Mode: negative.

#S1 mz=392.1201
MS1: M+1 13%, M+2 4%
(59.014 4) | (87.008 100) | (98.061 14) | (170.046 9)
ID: C15H22NO11-; most likely C15H23NO11 as [M-H]-. No structure assigned. Class: Organooxygen compounds. Observed at 4.7 min. Collision energy 35.
Possible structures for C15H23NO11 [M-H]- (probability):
0.18 CC(=O)NC1C(O)CC(O)(C(=O)O)OC1C(O)C(COC(C)=O)OC(C)=O
0.12 CC(=O)NC1C(O)CC(O)(C(=O)O)OC1C(OC(C)=O)C(O)COC(C)=O
0.03 CC(=O)NC(C(O)CC(=O)C(=O)O)C(O)C(OC(C)=O)C(O)COC(C)=O
0.67 none of these
Peak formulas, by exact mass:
87.008 C3H3O3-
98.061 C5H8NO-
170.046 C7H8NO4-

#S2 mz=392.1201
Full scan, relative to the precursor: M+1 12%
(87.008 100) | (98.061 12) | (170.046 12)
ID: C15H22NO11-; most likely C15H23NO11 as [M-H]-. No structure assigned. Observed at 4.6 min. Collision energy 35.
Possible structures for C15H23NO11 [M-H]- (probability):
0.18 CC(=O)NC1C(O)CC(O)(C(=O)O)OC1C(O)C(COC(C)=O)OC(C)=O
0.12 CC(=O)NC1C(O)CC(O)(C(=O)O)OC1C(OC(C)=O)C(O)COC(C)=O
0.03 CC(=O)NC(C(O)CC(=O)C(=O)O)C(O)C(OC(C)=O)C(O)COC(C)=O
0.67 none of these
Peak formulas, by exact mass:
87.008 C3H3O3-
98.061 C5H8NO-
170.046 C7H8NO4-

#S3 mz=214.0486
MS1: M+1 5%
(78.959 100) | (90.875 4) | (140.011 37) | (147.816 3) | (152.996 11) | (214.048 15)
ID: The ion is C5H13NO6P-. Class: Glycerophospholipids. Observed at 4.7 min. Collision energy 35.
Peak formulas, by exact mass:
78.959 O3P-
140.011 C2H7NO4P-
152.996 C3H6O5P-
214.048 C5H13NO6P- precursor

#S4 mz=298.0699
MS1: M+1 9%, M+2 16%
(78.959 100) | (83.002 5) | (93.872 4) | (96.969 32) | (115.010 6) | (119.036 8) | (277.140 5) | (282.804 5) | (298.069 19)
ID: C9H17NO8P-; most likely C9H18NO8P as [M-H]-. No structure assigned. Observed at 4.6 min. Collision energy 35.
Possible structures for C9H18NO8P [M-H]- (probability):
0.16 Phosphopantothenic acid, CC(C)(COP(=O)(O)O)C(O)C(=O)NCCC(=O)O
0.84 none of these
Peak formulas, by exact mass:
78.959 O3P-
96.969 H2O4P-
298.069 C9H17NO8P- precursor

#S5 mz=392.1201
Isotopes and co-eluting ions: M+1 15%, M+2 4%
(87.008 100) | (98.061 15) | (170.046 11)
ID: C15H22NO11-; most likely C15H23NO11 as [M-H]-. No structure assigned. Observed at 4.7 min. Collision energy 35.
Possible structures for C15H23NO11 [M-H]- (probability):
0.18 CC(=O)NC1C(O)CC(O)(C(=O)O)OC1C(O)C(COC(C)=O)OC(C)=O
0.12 CC(=O)NC1C(O)CC(O)(C(=O)O)OC1C(OC(C)=O)C(O)COC(C)=O
0.03 CC(=O)NC(C(O)CC(=O)C(=O)O)C(O)C(OC(C)=O)C(O)COC(C)=O
0.67 none of these
Peak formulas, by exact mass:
87.008 C3H3O3-
98.061 C5H8NO-
170.046 C7H8NO4-

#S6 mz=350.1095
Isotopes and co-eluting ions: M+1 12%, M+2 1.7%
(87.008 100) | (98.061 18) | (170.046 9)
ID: C13H20NO10-; most likely C13H21NO10 as [M-H]-. No structure assigned. Observed at 4.7 min. Collision energy 35.
Possible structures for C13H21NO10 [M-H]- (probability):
0.47 N-Acetyl-9-O-acetylneuraminic acid, CC(=O)NC1C(O)CC(O)(C(=O)O)OC1C(O)C(O)COC(C)=O
0.10 7-O-Acetyl-N-acetylneuraminic acid, CC(=O)NC1C(O)CC(O)(C(=O)O)OC1C(OC(C)=O)C(O)CO
0.05 CC(=O)NC(C(O)CC(=O)C(=O)O)C(O)C(O)C(O)COC(C)=O
0.04 CC(=O)NC1C(O)CC(O)(C(=O)O)OC1C(O)C(CO)OC(C)=O
0.03 CC(=O)NC1C(OC(C)=O)CC(O)(C(=O)O)OC1C(O)C(O)CO
0.31 none of these
Peak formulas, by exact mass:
87.008 C3H3O3-
98.061 C5H8NO-
170.046 C7H8NO4-

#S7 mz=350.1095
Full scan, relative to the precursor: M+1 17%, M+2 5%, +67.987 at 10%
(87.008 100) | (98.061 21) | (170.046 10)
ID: C13H20NO10-; most likely C13H21NO10 as [M-H]-. No structure assigned. Class: Organooxygen compounds. Observed at 4.6 min. Collision energy 35.
Possible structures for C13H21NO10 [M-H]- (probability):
0.47 N-Acetyl-9-O-acetylneuraminic acid, CC(=O)NC1C(O)CC(O)(C(=O)O)OC1C(O)C(O)COC(C)=O
0.10 7-O-Acetyl-N-acetylneuraminic acid, CC(=O)NC1C(O)CC(O)(C(=O)O)OC1C(OC(C)=O)C(O)CO
0.05 CC(=O)NC(C(O)CC(=O)C(=O)O)C(O)C(O)C(O)COC(C)=O
0.04 CC(=O)NC1C(O)CC(O)(C(=O)O)OC1C(O)C(CO)OC(C)=O
0.03 CC(=O)NC1C(OC(C)=O)CC(O)(C(=O)O)OC1C(O)C(O)CO
0.31 none of these
Peak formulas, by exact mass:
87.008 C3H3O3-
98.061 C5H8NO-
170.046 C7H8NO4-

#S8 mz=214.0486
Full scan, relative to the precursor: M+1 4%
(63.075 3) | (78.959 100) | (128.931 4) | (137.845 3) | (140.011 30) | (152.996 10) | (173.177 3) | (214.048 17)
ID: The ion is C5H13NO6P-. Class: Glycerophospholipids. Observed at 4.6 min. Collision energy 35.
Peak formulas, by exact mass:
78.959 O3P-
140.011 C2H7NO4P-
152.996 C3H6O5P-
214.048 C5H13NO6P- precursor

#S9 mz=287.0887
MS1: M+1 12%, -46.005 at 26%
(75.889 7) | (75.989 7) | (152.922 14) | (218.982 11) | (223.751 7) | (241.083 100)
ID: The ion is C11H15N2O7-. Observed at 4.6 min. Collision energy 35.
Peak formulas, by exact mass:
241.083 C10H13N2O5-

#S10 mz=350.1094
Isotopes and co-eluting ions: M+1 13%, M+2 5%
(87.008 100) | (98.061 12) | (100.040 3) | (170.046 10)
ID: C13H20NO10-; most likely C13H21NO10 as [M-H]-. No structure assigned. Class: Organooxygen compounds. Observed at 4.7 min. Collision energy 35.
Possible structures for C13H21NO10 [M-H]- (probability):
0.47 N-Acetyl-9-O-acetylneuraminic acid, CC(=O)NC1C(O)CC(O)(C(=O)O)OC1C(O)C(O)COC(C)=O
0.10 7-O-Acetyl-N-acetylneuraminic acid, CC(=O)NC1C(O)CC(O)(C(=O)O)OC1C(OC(C)=O)C(O)CO
0.05 CC(=O)NC(C(O)CC(=O)C(=O)O)C(O)C(O)C(O)COC(C)=O
0.04 CC(=O)NC1C(O)CC(O)(C(=O)O)OC1C(O)C(CO)OC(C)=O
0.03 CC(=O)NC1C(OC(C)=O)CC(O)(C(=O)O)OC1C(O)C(O)CO
0.31 none of these
Peak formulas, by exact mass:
87.008 C3H3O3-
98.061 C5H8NO-
170.046 C7H8NO4-

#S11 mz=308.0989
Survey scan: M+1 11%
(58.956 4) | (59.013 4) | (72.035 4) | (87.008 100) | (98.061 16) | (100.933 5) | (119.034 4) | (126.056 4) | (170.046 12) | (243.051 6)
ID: Neutral formula C11H19NO9 ([M-H]-); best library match N-acetylneuraminate, SMILES CC(=O)NC1C(O)CC(O)(C(=O)O)OC1C(O)C(O)CO. The spectrum does not separate it from Aceneuramic acid (CC(=O)NC(C(O)CC(=O)C(=O)O)C(O)C(O)C(O)CO). Class: Organic oxygen compounds > Organooxygen compounds. Observed at 4.7 min. Collision energy 35.
Peak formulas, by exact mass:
59.013 C2H3O2-
87.008 C3H3O3-
98.061 C5H8NO-
119.034 C4H7O4-
126.056 C6H8NO2-
170.046 C7H8NO4-

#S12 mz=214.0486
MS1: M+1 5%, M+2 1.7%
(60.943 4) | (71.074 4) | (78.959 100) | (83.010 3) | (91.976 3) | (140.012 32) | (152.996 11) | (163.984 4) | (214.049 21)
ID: The ion is C5H13NO6P-. Class: Glycerophospholipids. Observed at 4.5 min. Collision energy 35.
Peak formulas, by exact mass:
78.959 O3P-
140.012 C2H7NO4P-
152.996 C3H6O5P-
214.049 C5H13NO6P- precursor

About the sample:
Organism: Homo sapiens
MS platform: Thermo Fusion Tribrid Orbitrap
Treatment: before FMT-AID
Material: colon biopsy
Clinical group: ulcerative colitis
This injection: chromatography: Reversed phase; ACQUITY UPLC CSH C18 (100 x 1 mm, 1.7 um); factor: Pre-FMT; sample source: Biopsy
Project: Assessment of the effects of Faecal microbiota transplantation with anti-inflammatory diet (FMT-AID) on mucosal metabolome in patients with ulcerative colitis.
Repository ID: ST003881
